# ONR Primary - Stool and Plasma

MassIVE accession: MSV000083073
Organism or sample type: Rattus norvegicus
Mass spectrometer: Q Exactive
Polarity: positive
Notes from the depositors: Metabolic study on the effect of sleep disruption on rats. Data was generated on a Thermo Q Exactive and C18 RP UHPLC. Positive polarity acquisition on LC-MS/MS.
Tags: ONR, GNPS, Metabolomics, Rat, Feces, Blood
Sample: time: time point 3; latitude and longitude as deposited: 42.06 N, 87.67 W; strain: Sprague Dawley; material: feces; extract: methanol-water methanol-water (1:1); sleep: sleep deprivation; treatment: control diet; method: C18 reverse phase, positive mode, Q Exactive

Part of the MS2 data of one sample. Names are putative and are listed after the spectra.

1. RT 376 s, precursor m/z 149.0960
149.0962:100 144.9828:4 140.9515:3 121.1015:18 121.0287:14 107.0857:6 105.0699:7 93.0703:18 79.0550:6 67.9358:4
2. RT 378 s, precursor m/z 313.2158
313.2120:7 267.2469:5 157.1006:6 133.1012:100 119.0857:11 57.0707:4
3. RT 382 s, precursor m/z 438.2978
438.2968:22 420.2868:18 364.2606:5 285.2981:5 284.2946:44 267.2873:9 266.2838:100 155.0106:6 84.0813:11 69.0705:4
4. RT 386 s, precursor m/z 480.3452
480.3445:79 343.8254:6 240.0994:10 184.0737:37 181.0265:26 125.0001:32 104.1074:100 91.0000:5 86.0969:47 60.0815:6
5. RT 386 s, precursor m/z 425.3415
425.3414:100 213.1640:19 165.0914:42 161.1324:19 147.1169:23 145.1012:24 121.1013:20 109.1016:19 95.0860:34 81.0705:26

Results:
1 (149.0960): Composition C10H13O+; not identified further. Confidence 1.00.
Annotated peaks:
79.0550: C6H7+ loss of C4H6O
93.0703: C7H9+ loss of C3H4O
105.0699: C8H9+ loss of C2H4O
107.0857: C8H11+ loss of C2H2O
121.1015: C9H13+ loss of CO
149.0962: C10H13O+ (precursor)
2 (313.2158): Composition C21H29O2+; not identified further.
Ranked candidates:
CC1=C(c2c(C)cc(C)cc2C)C(=O)CC(CC2CCOC2)C1 as [M+H]+ 0.07
CCCCCc1cc(O)c2c(c1)OC1(C)C=CC(=C(C)C)C2C1 as [M+H]+ 0.05
8-Hydroxy-delta-9-THC, CCCCCc1cc(O)c2c(c1)OC(C)(C)C1CC(O)C(C)=CC21 as [M+H-H2O]+ 0.05
something else 0.83
Annotated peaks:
57.0707: C4H9+
119.0857: C9H11+
133.1012: C10H13+
157.1006: C12H13+
3 (438.2978): Lipid LPE O-16:1 (C21H44NO6P, [M+H]+), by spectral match. The chain is known only by its carbons and double bonds. Compound class: ether lysophosphatidylethanolamine.
Annotated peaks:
84.0813: C5H10N+
155.0106: C3H8O5P+
266.2838: C18H36N+
284.2946: C18H38NO+
364.2606: C18H39NO4P+ loss of C3H6O2
420.2868: C21H43NO5P+ loss of H2O
438.2968: C21H45NO6P+ (precursor)
4 (480.3452): Likely formula C24H50NO6P ([M+H]+, ion C24H51NO6P+). Likely class: Glycerophospholipids.
Annotated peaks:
60.0815: C3H10N+
86.0969: C5H12N+
104.1074: C5H14NO+
125.0001: C2H6O4P+
181.0265: C5H10O5P+
184.0737: C5H15NO4P+
240.0994: C8H19NO5P+
480.3445: C24H51NO6P+ (precursor)
5 (425.3415): Likely formula C29H44O2 ([M+H]+, ion C29H45O2+). Likely class: Prenol lipids.
Ranked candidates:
alpha-Tocotrienol, CC(C)=CCCC(C)=CCCC(C)=CCCC1(C)CCc2c(C)c(O)c(C)c(C)c2O1 as [M+H]+ 0.50
C=C(CCC=C(C)CCC=C(C)CCC=C(C)C)CCc1c(C)c(O)c(C)c(C)c1O as [M+H]+ 0.07
CC(C)=CCCC(C)=CCCC(C)=CCCC(C)(O)CCc1c(C)c(O)c(C)c(C)c1O as [M+H-H2O]+ 0.05
C=CC(=C(C)CCC=C(C)CCCC(C)C)C1(C)CCc2c(C)c(O)c(C)c(C)c2O1 as [M+H]+ 0.04
CC(C)=CCCC(C)=CCCC(C)=CCCC(C)(O)CCc1c(C)c(C)c(O)c(O)c1C as [M+H-H2O]+ 0.04
something else 0.30
Annotated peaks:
81.0705: C6H9+
95.0860: C7H11+
109.1016: C8H13+
121.1013: C9H13+
145.1012: C11H13+
147.1169: C11H15+
161.1324: C12H17+
165.0914: C10H13O2+
213.1640: C16H21+
425.3414: C29H45O2+ (precursor)
